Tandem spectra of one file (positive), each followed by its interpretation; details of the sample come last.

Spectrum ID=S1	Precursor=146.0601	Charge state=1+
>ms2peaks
(87.0447 9)
(91.0545 43) "C7H7+ (loss of C2HNO)"
(105.0041 5)
(109.0398 5)
(109.0807 5)
(117.0576 40) "C8H7N+•"
(118.0662 49) "C8H8N+ (loss of CO)"
(146.0602 100) "C9H8NO+ precursor"
ID: Ion formula C9H8NO+; adduct and structure open. Observed at 4.0 min.

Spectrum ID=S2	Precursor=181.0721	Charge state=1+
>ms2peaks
(96.0559 4) "C4H6N3+ (loss of C3H3NO2)"
(108.0560 32) "C5H6N3+ (loss of C2H3NO2)"
(110.0716 34) "C5H8N3+ (loss of C2HNO2)"
(113.0348 3) "C4H5N2O2+ (loss of C3H4N2)"
(122.0590 15) "C5H6N4+•"
(135.0669 28) "C6H7N4+ (loss of CH2O2)"
(137.0825 29) "C6H9N4+ (loss of CO2)"
(138.0666 56) "C6H8N3O+ (loss of HNCO)"
(163.0617 19) "C7H7N4O+ (loss of H2O)"
(181.0723 100) "C7H9N4O2+ precursor"
ID: Level 2: Theobromine | C7H8N4O2 | [M+H]+ | Cn1cnc2c1c(O)nc(=O)n2C. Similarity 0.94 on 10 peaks. Observed at 5.1 min.

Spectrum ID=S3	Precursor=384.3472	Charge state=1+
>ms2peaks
(81.0701 36) "C6H9+"
(83.0858 53) "C6H11+"
(95.0858 63) "C7H11+"
(97.1014 100) "C7H13+"
(109.1014 46) "C8H13+"
(111.1177 41) "C8H15+"
(114.0916 33) "C6H12NO+"
(121.1014 45) "C9H13+"
(135.1170 58) "C10H15+"
(149.1326 40) "C11H17+"
ID: Likely formula C23H45NO3 ([M+H]+, ion C23H46NO3+). Observed at 10.8 min.
Possible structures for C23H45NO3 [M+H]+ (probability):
- 23-amino-23-oxotricosanoic acid, NC(=O)CCCCCCCCCCCCCCCCCCCCCC(=O)O, p=0.14
- something else, p=0.86

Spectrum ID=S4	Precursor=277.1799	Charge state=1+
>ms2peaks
(99.0857 5)
(142.1068 4)
(146.8594 4)
(147.0452 28) "C9H7O2+"
(179.1080 24) "C11H15O2+ (loss of C6H10O)"
(235.1694 100) "C15H23O2+ (loss of C2H2O)"
ID: Ion formula C17H25O3+; adduct and structure open. Observed at 10.0 min.

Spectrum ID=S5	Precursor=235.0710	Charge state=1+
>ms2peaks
(133.0762 6) "C8H9N2+"
(134.0603 19) "C8H8NO+"
(143.0606 6) "C9H7N2+ (loss of C2H4O4)"
(161.0712 25) "C9H9N2O+ (loss of C2H2O3)"
(162.0552 100) "C9H8NO2+ (loss of C2H3NO2)"
(171.0555 85) "C10H7N2O+ (loss of CH2O2 + H2O)"
(173.0713 5) "C10H9N2O+ (loss of CH2O3)"
(189.0660 18) "C10H9N2O2+ (loss of CH2O2)"
ID: Ion formula C11H11N2O4+; adduct and structure open. Observed at 4.1 min.

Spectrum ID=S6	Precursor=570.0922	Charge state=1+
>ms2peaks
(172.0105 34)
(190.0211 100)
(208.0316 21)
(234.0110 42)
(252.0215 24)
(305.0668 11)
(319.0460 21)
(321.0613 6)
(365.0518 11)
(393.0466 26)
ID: No annotation. Observed at 5.2 min.

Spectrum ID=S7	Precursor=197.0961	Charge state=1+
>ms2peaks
(88.9691 7)
(90.9485 32)
(91.9564 23)
(95.0499 21) "C6H7O+"
(104.9642 41)
(105.0337 100) "C7H5O+ (loss of C7H8)"
(118.9434 6)
(119.0494 38) "C8H7O+ (loss of C6H6)"
(119.9514 10)
(132.9037 23)
ID: Likely formula C14H12O ([M+H]+, ion C14H13O+). Class: Benzene and substituted derivatives. Observed at 9.8 min.

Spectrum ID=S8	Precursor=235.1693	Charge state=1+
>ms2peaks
(84.9599 7)
(123.0442 16) "C7H7O2+"
(179.1068 100) "C11H15O2+ from *c1cc(C=O)cc(C(C)(C)C)c1O"
(235.1694 51) "C15H23O2+ precursor"
ID: 3,5-Ditert-butyl-4-hydroxybenzaldehyde, CC(C)(C)c1cc(C=O)cc(C(C)(C)C)c1O; C15H22O2, [M+H]+. No standard was run. Observed at 10.1 min.
Possible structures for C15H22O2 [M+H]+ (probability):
- 3,5-Ditert-butyl-4-hydroxybenzaldehyde, CC(C)(C)c1cc(C=O)cc(C(C)(C)C)c1O, p=0.90
- 3,5-Di-tert-butylsalicylaldehyde, CC(C)(C)c1cc(C=O)c(O)c(C(C)(C)C)c1, p=0.05
- something else, p=0.05

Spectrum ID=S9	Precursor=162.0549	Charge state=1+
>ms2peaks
(84.9606 8)
(106.0653 52) "C7H8N+ (loss of C2O2)"
(107.0494 28) "C7H7O+ (loss of C2HNO)"
(116.9726 4)
(133.0530 6)
(134.0602 100) "C8H8NO+ (loss of CO)"
(144.0560 13)
(162.0562 7) "C9H8NO2+ precursor"
ID: Ion formula C9H8NO2+; adduct and structure open. Class: Indoles and derivatives. May be an in-source fragment of S5. Observed at 4.0 min.

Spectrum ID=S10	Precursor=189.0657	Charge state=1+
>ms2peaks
(76.0668 14)
(84.9603 50)
(98.0085 14)
(133.0770 33) "C8H9N2+ (loss of C2O2)"
(134.0610 31) "C8H8NO+ (loss of C2HNO)"
(141.0227 13)
(143.0612 36) "C9H7N2+ (loss of CH2O2)"
(161.0718 22) "C9H9N2O+ (loss of CO)"
(162.0564 68)
(171.0554 100) "C10H7N2O+ (loss of H2O)"
ID: Likely formula C10H8N2O2 ([M+H]+, ion C10H9N2O2+). Observed at 4.1 min.

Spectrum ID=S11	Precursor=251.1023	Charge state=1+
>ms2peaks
(145.0773 27) "C9H9N2+"
(146.0602 76) "C9H8NO+"
(160.0761 34) "C10H10NO+ (loss of C2H5NO3)"
(162.0552 72) "C9H8NO2+ (loss of C3H7NO2)"
(173.0710 43) "C10H9N2O+ (loss of C2H6O3)"
(174.0550 39) "C10H8NO2+ (loss of C2H7NO2)"
(184.0395 100) "C11H6NO2+ (loss of CH9NO2)"
(188.0708 50) "C11H10NO2+ (loss of CH5NO2)"
(192.0657 29) "C10H10NO3+ (loss of C2H5NO)"
(216.0656 51) "C12H10NO3+ (loss of H2O + NH3)"
ID: Likely formula C12H14N2O4 ([M+H]+, ion C12H15N2O4+). Observed at 4.1 min.

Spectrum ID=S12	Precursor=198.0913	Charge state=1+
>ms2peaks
(92.0497 100) "C6H6N+"
(93.0581 10)
(95.0494 85) "C6H7O+"
(104.0497 66) "C7H6N+ (loss of C6H6O)"
(104.9638 4)
(168.0818 7) "C12H10N+ (loss of CH2O)"
(170.0966 42) "C12H12N+ (loss of CO)"
(198.0915 28) "C13H12NO+ precursor"
ID: Ion formula C13H12NO+; adduct and structure open. Observed at 9.1 min.

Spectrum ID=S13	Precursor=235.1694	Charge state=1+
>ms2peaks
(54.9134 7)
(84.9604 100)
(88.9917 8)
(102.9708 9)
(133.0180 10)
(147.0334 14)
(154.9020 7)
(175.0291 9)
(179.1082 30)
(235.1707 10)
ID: Unassigned. Observed at 10.5 min.

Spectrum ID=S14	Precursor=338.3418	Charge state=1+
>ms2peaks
(81.0706 39) "C6H9+"
(83.0863 62) "C6H11+"
(93.0701 35) "C7H9+"
(95.0858 72) "C7H11+"
(97.1014 100) "C7H13+"
(107.0864 34) "C8H11+"
(109.1021 40) "C8H13+"
(111.1171 34) "C8H15+"
(121.1014 47) "C9H13+"
(135.1171 43) "C10H15+"
ID: Ion formula C22H44NO+; adduct and structure open. Class: Fatty Acyls. May be an in-source fragment. Observed at 10.8 min.

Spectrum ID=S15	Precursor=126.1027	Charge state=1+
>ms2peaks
(95.0613 11) "C5H7N2+ (loss of CH5N)"
(96.0686 50)
(97.0764 40) "C5H9N2+ (loss of CH3N)"
(109.0764 100) "C6H9N2+ (loss of NH3)"
(126.1028 24) "C6H12N3+ precursor"
ID: Ion formula C6H12N3+; adduct and structure open. Observed at 0.5 min.

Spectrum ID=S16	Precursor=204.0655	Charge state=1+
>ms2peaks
(106.0654 13) "C7H8N+ (loss of C4H2O3)"
(115.0545 8) "C9H7+ (loss of C2H3NO3)"
(131.0494 6) "C9H7O+ (loss of C2H3NO2)"
(132.0811 8) "C9H10N+ (loss of C2O3)"
(134.0604 100) "C8H8NO+ (loss of C3H2O2)"
(158.0603 16) "C10H8NO+ (loss of CH2O2)"
(159.0682 15) "C10H9NO+•"
(160.0760 15) "C10H10NO+ (loss of CO2)"
(162.0553 46) "C9H8NO2+ (loss of C2H2O)"
(186.0552 7) "C11H8NO2+ (loss of H2O)"
ID: Ion formula C11H10NO3+; adduct and structure open. Observed at 4.0 min.

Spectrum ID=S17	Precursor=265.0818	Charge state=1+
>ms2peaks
(130.0653 14) "C9H8N+"
(132.0446 8) "C8H6NO+"
(146.0602 19) "C9H8NO+"
(158.0603 22) "C10H8NO+"
(173.0712 19) "C10H9N2O+ (loss of C2H4O4)"
(174.0551 100) "C10H8NO2+ (loss of C2H5NO3)"
(176.0708 21) "C10H10NO2+ (loss of C2H3NO3)"
(178.0500 61) "C9H8NO3+ (loss of C3H5NO2)"
(184.0397 14) "C11H6NO2+ (loss of CH7NO3)"
(202.0501 27) "C11H8NO3+ (loss of CH5NO2)"
ID: Likely formula C12H12N2O5 ([M+H]+, ion C12H13N2O5+). Observed at 4.0 min.

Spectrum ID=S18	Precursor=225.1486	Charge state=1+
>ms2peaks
(81.0704 3) "C6H9+"
(95.0864 7) "C7H11+"
(97.0657 6) "C6H9O+"
(109.0651 13) "C7H9O+"
(109.1017 3) "C8H13+"
(123.0815 5) "C8H11O+"
(127.0763 2) "C7H11O2+ (loss of C6H10O)"
(177.0918 3) "C11H13O2+ (loss of C2H8O)"
(210.1251 15) "C12H18O3+•"
(225.1487 100) "C13H21O3+ precursor"
ID: Likely formula C13H20O3 ([M+H]+, ion C13H21O3+). Observed at 9.5 min.

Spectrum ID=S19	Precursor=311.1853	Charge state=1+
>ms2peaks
(111.0443 10) "C6H7O2+"
(153.0548 17) "C8H9O3+"
(181.0495 4) "C9H9O4+"
(181.1224 6) "C11H17O2+"
(191.1068 8) "C12H15O2+"
(209.1174 100) "C12H17O3+"
(210.1206 4)
(237.1124 8) "C13H17O4+ (loss of C4H10O)"
ID: Likely formula C17H26O5 ([M+H]+, ion C17H27O5+). Observed at 9.6 min.

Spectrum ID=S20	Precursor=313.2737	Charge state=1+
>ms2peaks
(81.0706 52) "C6H9+"
(83.0861 37) "C6H11+"
(90.9772 19)
(93.0705 16) "C7H9+"
(95.0859 100) "C7H11+"
(97.1016 73) "C7H13+"
(99.0810 20) "C6H11O+"
(109.1016 75) "C8H13+"
(146.9131 19)
(147.1174 17) "C11H15+"
ID: Ion formula C19H37O3+; adduct and structure open. Class: Fatty Acyls. Observed at 10.8 min.

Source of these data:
Acquired on: Thermo Fusion
Material: metabolite standards
Run type: standard
Dataset: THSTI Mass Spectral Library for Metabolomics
